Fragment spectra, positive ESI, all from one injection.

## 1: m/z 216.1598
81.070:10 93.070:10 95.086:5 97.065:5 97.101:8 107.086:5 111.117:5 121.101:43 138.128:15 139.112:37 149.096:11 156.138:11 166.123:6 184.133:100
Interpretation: Fragment formulas: 184.133 C10H18NO2+, 139.112 C9H15O+, 121.101 C9H13+. Likely formula C11H21NO3 ([M+H]+, ion C11H22NO3+). Class: Fatty Acyls. (p = 1.00). Observed at 393 s.

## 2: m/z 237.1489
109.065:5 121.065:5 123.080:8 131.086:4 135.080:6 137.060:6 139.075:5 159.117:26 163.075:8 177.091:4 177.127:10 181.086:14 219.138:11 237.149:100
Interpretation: Fragments: 219.138 C14H19O2+, 181.086 C10H13O3+, 177.127 C12H17O+, 163.075 C10H11O2+, 159.117 C12H15+, 123.080 C8H11O+. Likely formula C14H20O3 ([M+H]+, ion C14H21O3+). (p = 0.90). Observed at 400 s.

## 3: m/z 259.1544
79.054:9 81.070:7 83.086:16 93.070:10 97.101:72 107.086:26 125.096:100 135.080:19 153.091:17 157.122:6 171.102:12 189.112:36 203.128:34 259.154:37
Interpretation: Fragment formulas: 125.096 C8H13O+, 97.101 C7H13+. The ion is C13H23O5+. (p = 1.00). Observed at 387 s.

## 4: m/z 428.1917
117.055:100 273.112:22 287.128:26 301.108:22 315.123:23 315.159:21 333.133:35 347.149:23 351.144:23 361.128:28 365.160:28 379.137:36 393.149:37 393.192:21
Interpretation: Assigned ions: 333.133 C18H21O6+, 117.055 C5H9O3+. Likely formula C20H26O9 ([M+NH4]+, ion C20H30NO9+). (p = 0.96). Observed at 391 s.

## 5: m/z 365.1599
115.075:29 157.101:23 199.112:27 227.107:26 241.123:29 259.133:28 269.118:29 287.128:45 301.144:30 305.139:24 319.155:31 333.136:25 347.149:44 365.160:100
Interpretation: Fragment formulas: 347.149 C19H23O6+, 301.144 C18H21O4+, 287.128 C17H19O4+. The ion is C19H25O7+. (p = 1.00) May be an in-source fragment of scan 4. Observed at 389 s.

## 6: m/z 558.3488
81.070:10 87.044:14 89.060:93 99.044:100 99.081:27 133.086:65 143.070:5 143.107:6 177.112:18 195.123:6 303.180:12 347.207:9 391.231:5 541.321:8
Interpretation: Peaks explained: 177.112 C8H17O4+, 133.086 C6H13O3+, 99.081 C6H11O+, 99.044 C5H7O2+, 89.060 C4H9O2+, 87.044 C4H7O2+. Likely formula C25H48O12 ([M+NH4]+, ion C25H52NO12+). (p = 0.99). Observed at 397 s.

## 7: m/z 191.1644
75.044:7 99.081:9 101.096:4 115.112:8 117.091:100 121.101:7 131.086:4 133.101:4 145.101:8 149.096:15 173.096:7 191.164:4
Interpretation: Peaks explained: 117.091 C6H13O2+, 115.112 C7H15O+, 99.081 C6H11O+, 75.044 C3H7O2+. Likely formula C10H22O3 ([M+H]+, ion C10H23O3+). (p = 0.94). Observed at 403 s.

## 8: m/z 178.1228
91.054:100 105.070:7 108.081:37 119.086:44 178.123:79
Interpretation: Peaks explained: 119.086 C9H11+, 108.081 C7H10N+, 91.054 C7H7+. Likely formula C11H15NO ([M+H]+, ion C11H16NO+). Class: Benzene and substituted derivatives. (p = 0.93). Observed at 394 s.

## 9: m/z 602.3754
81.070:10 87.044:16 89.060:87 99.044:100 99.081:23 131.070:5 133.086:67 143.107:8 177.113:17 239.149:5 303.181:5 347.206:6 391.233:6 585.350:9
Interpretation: Assigned ions: 177.113 C8H17O4+, 133.086 C6H13O3+, 99.081 C6H11O+, 99.044 C5H7O2+, 89.060 C4H9O2+, 87.044 C4H7O2+. Likely formula C27H52O13 ([M+NH4]+, ion C27H56NO13+). (p = 1.00). Observed at 404 s.

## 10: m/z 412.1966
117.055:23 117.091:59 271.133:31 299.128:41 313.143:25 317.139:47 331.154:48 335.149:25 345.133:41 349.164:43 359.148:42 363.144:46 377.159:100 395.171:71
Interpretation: Ion formula probably C20H30NO8+. This ion alone may not settle the call. (p = 0.87). Observed at 381 s.

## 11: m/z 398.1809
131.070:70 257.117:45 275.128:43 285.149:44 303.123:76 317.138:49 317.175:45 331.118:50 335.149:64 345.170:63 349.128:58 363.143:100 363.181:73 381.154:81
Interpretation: Main product ions: 381.154 C19H25O8+, 363.143 C19H23O7+, 303.123 C17H19O5+, 131.070 C6H11O3+. Likely formula C19H24O8 ([M+NH4]+, ion C19H28NO8+). (p = 0.95). Observed at 383 s.

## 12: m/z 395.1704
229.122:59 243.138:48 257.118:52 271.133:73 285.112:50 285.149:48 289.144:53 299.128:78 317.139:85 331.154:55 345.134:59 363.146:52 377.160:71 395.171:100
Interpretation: Main product ions: 377.160 C20H25O7+, 317.139 C18H21O5+, 299.128 C18H19O4+, 271.133 C17H19O3+. The ion is C20H27O8+. (p = 1.00). Observed at 380 s.

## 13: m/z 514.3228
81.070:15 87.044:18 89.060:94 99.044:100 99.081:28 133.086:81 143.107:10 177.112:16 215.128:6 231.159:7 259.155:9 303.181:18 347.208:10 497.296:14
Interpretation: Assigned ions: 177.112 C8H17O4+, 133.086 C6H13O3+, 99.081 C6H11O+, 99.044 C5H7O2+, 89.060 C4H9O2+, 87.044 C4H7O2+. Likely formula C23H44O11 ([M+NH4]+, ion C23H48NO11+). (p = 0.96). Observed at 389 s.

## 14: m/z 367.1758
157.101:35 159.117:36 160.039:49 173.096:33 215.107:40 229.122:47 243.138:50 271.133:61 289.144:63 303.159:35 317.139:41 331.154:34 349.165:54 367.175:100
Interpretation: Fragments: 349.165 C19H25O6+, 289.144 C17H21O4+, 271.133 C17H19O3+, 243.138 C16H19O2+. Likely formula C19H26O7 ([M+H]+, ion C19H27O7+). (p = 0.96). Observed at 402 s.

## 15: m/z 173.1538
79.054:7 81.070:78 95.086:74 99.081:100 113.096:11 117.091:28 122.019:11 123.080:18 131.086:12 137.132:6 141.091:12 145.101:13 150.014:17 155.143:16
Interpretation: Fragments: 99.081 C6H11O+, 95.086 C7H11+, 81.070 C6H9+. Likely formula C10H20O2 ([M+H]+, ion C10H21O2+). (p = 0.96). Observed at 405 s.

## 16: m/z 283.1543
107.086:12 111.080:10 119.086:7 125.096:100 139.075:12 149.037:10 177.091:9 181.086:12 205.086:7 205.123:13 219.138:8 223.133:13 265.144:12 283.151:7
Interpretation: Fragments: 205.123 C13H17O2+, 125.096 C8H13O+. The ion is C15H23O5+. (p = 1.00). Observed at 397 s.

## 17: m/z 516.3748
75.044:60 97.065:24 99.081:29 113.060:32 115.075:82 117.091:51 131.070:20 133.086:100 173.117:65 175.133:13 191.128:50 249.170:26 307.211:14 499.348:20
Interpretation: Fragment formulas: 173.117 C9H17O3+, 133.086 C6H13O3+, 115.075 C6H11O2+. Likely formula C24H50O10 ([M+NH4]+, ion C24H54NO10+). (p = 0.95). Observed at 387 s.

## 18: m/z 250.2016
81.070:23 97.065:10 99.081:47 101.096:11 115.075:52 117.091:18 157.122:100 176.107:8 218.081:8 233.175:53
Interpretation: Fragments: 233.175 C12H25O4+, 157.122 C9H17O2+. Likely formula C12H24O4 ([M+NH4]+, ion C12H28NO4+). (p = 0.97). Observed at 377 s.

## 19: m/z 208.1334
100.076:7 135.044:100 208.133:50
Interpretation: Fragment formulas: 135.044 C8H7O2+, 100.076 C5H10NO+. The ion is C12H18NO2+. Class: Benzene and substituted derivatives. (p = 1.00). Observed at 373 s.

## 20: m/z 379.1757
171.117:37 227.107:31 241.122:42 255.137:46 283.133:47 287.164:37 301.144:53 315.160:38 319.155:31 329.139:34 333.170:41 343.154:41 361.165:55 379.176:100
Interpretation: Fragments: 361.165 C20H25O6+, 301.144 C18H21O4+, 283.133 C18H19O3+, 255.137 C17H19O2+. The ion is C20H27O7+. (p = 1.00). Observed at 399 s.

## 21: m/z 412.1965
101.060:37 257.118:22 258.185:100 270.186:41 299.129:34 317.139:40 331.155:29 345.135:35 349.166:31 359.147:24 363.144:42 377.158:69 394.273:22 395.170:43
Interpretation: Fragment formulas: 395.170 C20H27O8+, 377.158 C20H25O7+, 258.185 C17H24NO+. The ion is C20H30NO8+. (p = 1.00). Observed at 405 s.

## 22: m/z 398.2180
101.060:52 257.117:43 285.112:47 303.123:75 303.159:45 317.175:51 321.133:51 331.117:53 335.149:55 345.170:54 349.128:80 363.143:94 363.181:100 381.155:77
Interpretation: Fragment formulas: 363.181 C20H27O6+, 335.149 C18H23O6+, 303.123 C17H19O5+. Likely formula C20H28O7 ([M+NH4]+, ion C20H32NO7+). (p = 0.96). Observed at 396 s.

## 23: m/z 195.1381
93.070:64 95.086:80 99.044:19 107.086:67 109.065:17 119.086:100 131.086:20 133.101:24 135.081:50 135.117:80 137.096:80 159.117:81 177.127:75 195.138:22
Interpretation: Main product ions: 177.127 C12H17O+, 159.117 C12H15+, 137.096 C9H13O+, 135.117 C10H15+, 119.086 C9H11+, 95.086 C7H11+. The ion is C12H19O2+. (p = 1.00). Observed at 378 s.

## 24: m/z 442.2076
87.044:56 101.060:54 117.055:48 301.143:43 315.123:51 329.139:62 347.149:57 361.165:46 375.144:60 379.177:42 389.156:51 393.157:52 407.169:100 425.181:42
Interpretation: Likely formula C21H28O9 ([M+NH4]+, ion C21H32NO9+). (p = 0.94). Observed at 396 s.

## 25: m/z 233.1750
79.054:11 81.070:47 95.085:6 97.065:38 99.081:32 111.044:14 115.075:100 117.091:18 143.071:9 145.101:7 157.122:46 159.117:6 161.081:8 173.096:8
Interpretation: Main product ions: 157.122 C9H17O2+, 115.075 C6H11O2+, 97.065 C6H9O+, 81.070 C6H9+. The ion is C12H25O4+. (p = 0.99). Observed at 376 s.

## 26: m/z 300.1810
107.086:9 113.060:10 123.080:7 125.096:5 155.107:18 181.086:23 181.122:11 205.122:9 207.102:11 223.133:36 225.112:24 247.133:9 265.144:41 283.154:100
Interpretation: Main product ions: 283.154 C15H23O5+, 265.144 C15H21O4+, 225.112 C12H17O4+, 223.133 C13H19O3+. Likely formula C15H22O5 ([M+NH4]+, ion C15H26NO5+). (p = 0.99). Observed at 396 s.

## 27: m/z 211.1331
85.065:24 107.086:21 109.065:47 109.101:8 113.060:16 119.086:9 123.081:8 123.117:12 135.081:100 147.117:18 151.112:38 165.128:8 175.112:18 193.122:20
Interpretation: Fragments: 151.112 C10H15O+, 135.081 C9H11O+, 109.065 C7H9O+. The ion is C12H19O3+. (p = 1.00). Observed at 386 s.

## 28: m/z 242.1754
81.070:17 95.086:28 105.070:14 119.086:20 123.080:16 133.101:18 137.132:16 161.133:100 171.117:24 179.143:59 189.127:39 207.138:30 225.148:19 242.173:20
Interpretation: The ion is C13H24NO3+. (p = 0.99). Observed at 385 s.

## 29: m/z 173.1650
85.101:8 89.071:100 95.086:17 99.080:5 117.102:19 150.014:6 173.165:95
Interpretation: Assigned ions: 117.102 C5H13N2O+, 95.086 C7H11+, 89.071 C3H9N2O+, 85.101 C6H13+. Likely formula C9H20N2O ([M+H]+, ion C9H21N2O+). (p = 0.95). Observed at 388 s.
Structure candidates for C9H20N2O [M+H]+, most likely first: 1,1-dimethyl-3-(3-methylpentan-2-yl)urea, CCC(C)C(C)NC(=O)N(C)C 0.19; not listed 0.81

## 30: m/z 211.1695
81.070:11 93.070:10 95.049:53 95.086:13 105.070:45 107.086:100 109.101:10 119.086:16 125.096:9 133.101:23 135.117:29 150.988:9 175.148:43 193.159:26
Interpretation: Fragments: 175.148 C13H19+, 107.086 C8H11+, 105.070 C8H9+, 95.049 C6H7O+. Likely formula C13H22O2 ([M+H]+, ion C13H23O2+). (p = 0.90). Observed at 378 s.

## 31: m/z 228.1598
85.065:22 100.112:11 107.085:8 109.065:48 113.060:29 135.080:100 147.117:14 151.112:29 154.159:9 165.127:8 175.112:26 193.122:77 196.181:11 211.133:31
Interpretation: Assigned ions: 193.122 C12H17O2+, 135.080 C9H11O+. The ion is C12H22NO3+. (p = 1.00). Observed at 386 s.

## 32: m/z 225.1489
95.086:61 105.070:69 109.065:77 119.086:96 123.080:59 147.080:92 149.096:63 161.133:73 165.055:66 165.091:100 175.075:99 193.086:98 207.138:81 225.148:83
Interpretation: Assigned ions: 207.138 C13H19O2+, 165.091 C10H13O2+, 161.133 C12H17+, 147.080 C10H11O+, 119.086 C9H11+, 109.065 C7H9O+. The ion is C13H21O3+. (p = 1.00) May be an in-source fragment of scan 28. Observed at 387 s.

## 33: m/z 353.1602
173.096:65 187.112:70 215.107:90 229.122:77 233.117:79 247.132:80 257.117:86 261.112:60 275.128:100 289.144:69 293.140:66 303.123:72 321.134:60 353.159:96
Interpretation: Assigned ions: 275.128 C16H19O4+, 215.107 C14H15O2+. Likely formula C18H24O7 ([M+H]+, ion C18H25O7+). (p = 0.89). Observed at 403 s.

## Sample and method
Source given for the study: environmental samples
MS platform: Q Exactive
Preparation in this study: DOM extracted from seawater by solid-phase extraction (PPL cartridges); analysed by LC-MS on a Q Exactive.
Sample: material: coral reef seawater dissolved organic matter; method: Q Exactive LC-MS; setting: coral reef; extract: solid-phase extraction (PPL)
Project: DOM - Curacao Coral Reef
